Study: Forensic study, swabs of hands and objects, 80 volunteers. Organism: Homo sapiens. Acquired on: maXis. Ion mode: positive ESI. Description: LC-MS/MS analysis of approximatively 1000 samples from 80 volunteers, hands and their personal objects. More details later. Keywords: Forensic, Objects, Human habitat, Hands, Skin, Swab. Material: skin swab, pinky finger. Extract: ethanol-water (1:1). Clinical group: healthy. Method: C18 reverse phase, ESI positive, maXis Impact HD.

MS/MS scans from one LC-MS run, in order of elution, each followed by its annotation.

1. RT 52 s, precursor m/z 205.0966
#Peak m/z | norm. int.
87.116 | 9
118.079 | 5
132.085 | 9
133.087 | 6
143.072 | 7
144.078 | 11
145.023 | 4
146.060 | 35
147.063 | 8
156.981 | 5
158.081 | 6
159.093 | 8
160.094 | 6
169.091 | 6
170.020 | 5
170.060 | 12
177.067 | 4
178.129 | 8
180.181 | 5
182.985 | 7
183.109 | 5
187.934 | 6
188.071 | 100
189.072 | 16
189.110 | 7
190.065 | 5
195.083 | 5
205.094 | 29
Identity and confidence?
Ion C11H13N2O2+, likely [M+H]+ of C11H12N2O2; structure open. Confidence 0.91.
Ranked candidates for C11H12N2O2 [M+H]+: 24% Tryptophan, NC(Cc1c[nH]c2ccccc12)C(=O)O | 3% 2-(1H-indol-3-ylmethylamino)acetic acid, O=C(O)CNCc1c[nH]c2ccccc12 | 73% something else
Assigned peaks: 205.094 C11H13N2O2+ (precursor) | 188.071 C11H10NO2+ | 170.060 C11H8NO+ | 146.060 C9H8NO+

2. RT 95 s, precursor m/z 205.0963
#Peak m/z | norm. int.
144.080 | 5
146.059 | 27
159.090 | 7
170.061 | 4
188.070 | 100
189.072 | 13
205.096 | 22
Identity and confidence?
Neutral formula C11H12N2O2 ([M+H]+); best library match Tryptophan, SMILES NC(Cc1c[nH]c2ccccc12)C(=O)O. The isomer O=C(O)CNCc1c[nH]c2ccccc12 fits about as well.
Assigned peaks: 205.096 C11H13N2O2+ (precursor) | 188.070 C11H10NO2+ | 146.059 C9H8NO+ | 144.080 C10H10N+

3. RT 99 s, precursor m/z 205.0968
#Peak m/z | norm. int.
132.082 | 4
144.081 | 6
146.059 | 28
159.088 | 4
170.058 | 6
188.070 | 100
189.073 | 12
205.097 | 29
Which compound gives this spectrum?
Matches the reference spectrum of Tryptophan. Formula C11H12N2O2, ion [M+H]+, structure NC(Cc1c[nH]c2ccccc12)C(=O)O. Could also be O=C(O)CNCc1c[nH]c2ccccc12.
Assigned peaks: 205.097 C11H13N2O2+ (precursor) | 188.070 C11H10NO2+ | 146.059 C9H8NO+ | 144.081 C10H10N+

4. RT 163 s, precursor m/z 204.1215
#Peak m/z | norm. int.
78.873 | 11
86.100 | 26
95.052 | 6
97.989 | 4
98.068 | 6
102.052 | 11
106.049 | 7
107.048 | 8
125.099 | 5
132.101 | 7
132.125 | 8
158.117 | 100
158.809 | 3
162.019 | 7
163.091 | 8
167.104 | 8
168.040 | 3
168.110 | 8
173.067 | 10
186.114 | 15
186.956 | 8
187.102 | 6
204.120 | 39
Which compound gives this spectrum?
The ion is C9H18NO4+. Confidence 0.96.
Assigned peaks: 158.117 C8H16NO2+ | 132.101 C6H14NO2+ | 107.048 C7H7O+ | 106.049 C3H8NO3+

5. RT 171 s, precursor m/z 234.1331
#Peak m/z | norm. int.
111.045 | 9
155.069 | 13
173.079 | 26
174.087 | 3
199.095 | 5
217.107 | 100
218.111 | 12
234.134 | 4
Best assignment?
The ion is C10H20NO5+. Confidence 1.00.
Assigned peaks: 234.134 C10H20NO5+ (precursor) | 217.107 C10H17O5+ | 199.095 C10H15O4+ | 173.079 C8H13O4+ | 155.069 C8H11O3+ | 111.045 C6H7O2+

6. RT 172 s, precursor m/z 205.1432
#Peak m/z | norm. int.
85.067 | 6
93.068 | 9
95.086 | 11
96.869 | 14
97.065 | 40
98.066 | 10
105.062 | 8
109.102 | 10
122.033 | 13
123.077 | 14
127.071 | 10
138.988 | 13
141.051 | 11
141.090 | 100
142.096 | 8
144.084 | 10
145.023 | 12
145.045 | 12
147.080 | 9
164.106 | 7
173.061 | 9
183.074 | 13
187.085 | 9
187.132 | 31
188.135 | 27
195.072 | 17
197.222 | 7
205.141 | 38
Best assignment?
The ion is C10H21O4+. Confidence 0.98.
Assigned peaks: 205.141 C10H21O4+ (precursor) | 187.132 C10H19O3+ | 141.090 C8H13O2+ | 97.065 C6H9O+ | 95.086 C7H11+

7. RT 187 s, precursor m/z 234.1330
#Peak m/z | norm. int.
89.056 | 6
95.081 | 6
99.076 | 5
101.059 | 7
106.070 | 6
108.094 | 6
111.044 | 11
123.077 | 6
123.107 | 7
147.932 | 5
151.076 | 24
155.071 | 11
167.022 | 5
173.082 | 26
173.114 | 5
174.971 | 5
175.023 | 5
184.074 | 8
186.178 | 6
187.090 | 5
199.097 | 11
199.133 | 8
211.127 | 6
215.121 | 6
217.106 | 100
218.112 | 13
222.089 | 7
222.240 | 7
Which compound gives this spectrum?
The ion is C10H20NO5+. Confidence 0.97.
Assigned peaks: 217.106 C10H17O5+ | 199.097 C10H15O4+ | 151.076 C9H11O2+ | 111.044 C6H7O2+ | 101.059 C5H9O2+

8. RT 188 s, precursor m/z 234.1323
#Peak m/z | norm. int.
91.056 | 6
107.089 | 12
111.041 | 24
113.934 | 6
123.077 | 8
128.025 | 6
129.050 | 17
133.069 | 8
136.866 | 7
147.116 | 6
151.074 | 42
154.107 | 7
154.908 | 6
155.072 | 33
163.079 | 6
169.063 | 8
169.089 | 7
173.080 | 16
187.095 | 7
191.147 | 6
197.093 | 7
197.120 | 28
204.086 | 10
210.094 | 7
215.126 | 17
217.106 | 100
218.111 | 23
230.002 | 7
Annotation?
The ion is C10H20NO5+. Confidence 0.98.
Assigned peaks: 217.106 C10H17O5+ | 204.086 C8H14NO5+ | 187.095 C9H15O4+ | 173.080 C8H13O4+ | 151.074 C9H11O2+

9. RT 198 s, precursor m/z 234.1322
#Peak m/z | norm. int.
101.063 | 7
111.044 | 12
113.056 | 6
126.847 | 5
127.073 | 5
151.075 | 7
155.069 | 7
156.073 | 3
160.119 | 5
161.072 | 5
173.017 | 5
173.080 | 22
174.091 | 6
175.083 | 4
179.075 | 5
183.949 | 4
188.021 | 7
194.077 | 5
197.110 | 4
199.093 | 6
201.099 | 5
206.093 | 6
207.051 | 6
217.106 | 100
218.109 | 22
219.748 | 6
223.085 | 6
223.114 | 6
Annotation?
The ion is C10H20NO5+. Confidence 0.99.
Assigned peaks: 217.106 C10H17O5+ | 173.080 C8H13O4+ | 155.069 C8H11O3+ | 151.075 C9H11O2+ | 111.044 C6H7O2+

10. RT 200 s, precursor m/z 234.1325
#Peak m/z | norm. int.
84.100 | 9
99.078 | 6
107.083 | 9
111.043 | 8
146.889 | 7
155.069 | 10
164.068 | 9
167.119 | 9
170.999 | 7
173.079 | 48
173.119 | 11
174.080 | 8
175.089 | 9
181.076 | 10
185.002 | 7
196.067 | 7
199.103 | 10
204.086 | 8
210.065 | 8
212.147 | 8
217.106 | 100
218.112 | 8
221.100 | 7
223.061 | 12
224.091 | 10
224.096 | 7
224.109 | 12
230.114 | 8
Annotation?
The ion is C10H20NO5+. Confidence 0.96.
Assigned peaks: 217.106 C10H17O5+ | 204.086 C8H14NO5+ | 111.043 C6H7O2+

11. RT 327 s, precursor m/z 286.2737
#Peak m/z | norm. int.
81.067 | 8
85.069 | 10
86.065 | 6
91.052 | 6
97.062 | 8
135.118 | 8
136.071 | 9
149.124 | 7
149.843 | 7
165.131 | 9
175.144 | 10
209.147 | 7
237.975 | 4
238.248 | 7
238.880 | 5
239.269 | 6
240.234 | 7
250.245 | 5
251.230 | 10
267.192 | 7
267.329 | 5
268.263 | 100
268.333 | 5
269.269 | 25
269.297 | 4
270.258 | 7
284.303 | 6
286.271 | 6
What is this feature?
Ion C17H36NO2+, likely [M+H]+ of C17H35NO2; structure open. Confidence 0.91.
Assigned peaks: 286.271 C17H36NO2+ (precursor) | 268.263 C17H34NO+

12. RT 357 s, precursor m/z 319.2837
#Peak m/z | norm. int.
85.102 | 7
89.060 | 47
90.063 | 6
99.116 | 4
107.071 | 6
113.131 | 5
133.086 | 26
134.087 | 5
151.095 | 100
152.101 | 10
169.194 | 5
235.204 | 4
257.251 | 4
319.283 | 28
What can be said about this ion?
The ion is C18H39O4+. Confidence 0.99.
Assigned peaks: 319.283 C18H39O4+ (precursor) | 169.194 C12H25+ | 151.095 C6H15O4+ | 85.102 C6H13+

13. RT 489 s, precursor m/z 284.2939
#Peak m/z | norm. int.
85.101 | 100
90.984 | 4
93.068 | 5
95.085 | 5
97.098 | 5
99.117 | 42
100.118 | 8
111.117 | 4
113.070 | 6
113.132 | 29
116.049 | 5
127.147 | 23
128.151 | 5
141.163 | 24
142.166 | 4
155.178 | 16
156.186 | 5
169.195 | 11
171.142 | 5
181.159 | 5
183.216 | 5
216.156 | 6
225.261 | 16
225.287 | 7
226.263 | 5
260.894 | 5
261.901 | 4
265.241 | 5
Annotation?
The ion is C18H38NO+. Confidence 0.99.
Assigned peaks: 169.195 C12H25+ | 155.178 C11H23+ | 141.163 C10H21+ | 127.147 C9H19+ | 113.132 C8H17+ | 111.117 C8H15+ | 99.117 C7H15+ | 95.085 C7H11+ | 85.101 C6H13+

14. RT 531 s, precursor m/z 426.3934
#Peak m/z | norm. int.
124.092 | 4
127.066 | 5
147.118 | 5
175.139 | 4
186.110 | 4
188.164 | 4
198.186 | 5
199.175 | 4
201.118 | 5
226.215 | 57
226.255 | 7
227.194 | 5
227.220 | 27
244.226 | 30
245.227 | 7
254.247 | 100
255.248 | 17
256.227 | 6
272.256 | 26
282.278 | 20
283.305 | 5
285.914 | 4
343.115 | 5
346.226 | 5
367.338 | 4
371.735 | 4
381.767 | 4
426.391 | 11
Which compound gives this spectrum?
The ion is C26H52NO3+. Confidence 0.91.
Assigned peaks: 426.391 C26H52NO3+ (precursor) | 282.278 C18H36NO+ | 272.256 C16H34NO2+ | 256.227 C15H30NO2+ | 254.247 C16H32NO+ | 244.226 C14H30NO2+ | 226.215 C14H28NO+ | 198.186 C12H24NO+ | 188.164 C10H22NO2+

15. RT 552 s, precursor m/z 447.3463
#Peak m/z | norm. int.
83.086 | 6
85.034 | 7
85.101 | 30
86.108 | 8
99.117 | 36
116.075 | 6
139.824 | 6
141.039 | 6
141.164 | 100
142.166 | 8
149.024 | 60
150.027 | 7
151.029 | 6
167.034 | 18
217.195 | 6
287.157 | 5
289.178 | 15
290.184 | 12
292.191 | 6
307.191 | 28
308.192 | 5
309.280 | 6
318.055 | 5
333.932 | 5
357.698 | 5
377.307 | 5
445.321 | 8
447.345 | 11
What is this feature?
Ion C28H47O4+, likely [M+H]+ of C28H46O4; structure open. Confidence 0.95.
Assigned peaks: 447.345 C28H47O4+ (precursor) | 309.280 C20H37O2+ | 307.191 C18H27O4+ | 289.178 C18H25O3+ | 217.195 C16H25+ | 167.034 C8H7O4+ | 149.024 C8H5O3+ | 141.164 C10H21+ | 99.117 C7H15+ | 85.101 C6H13+ | 83.086 C6H11+
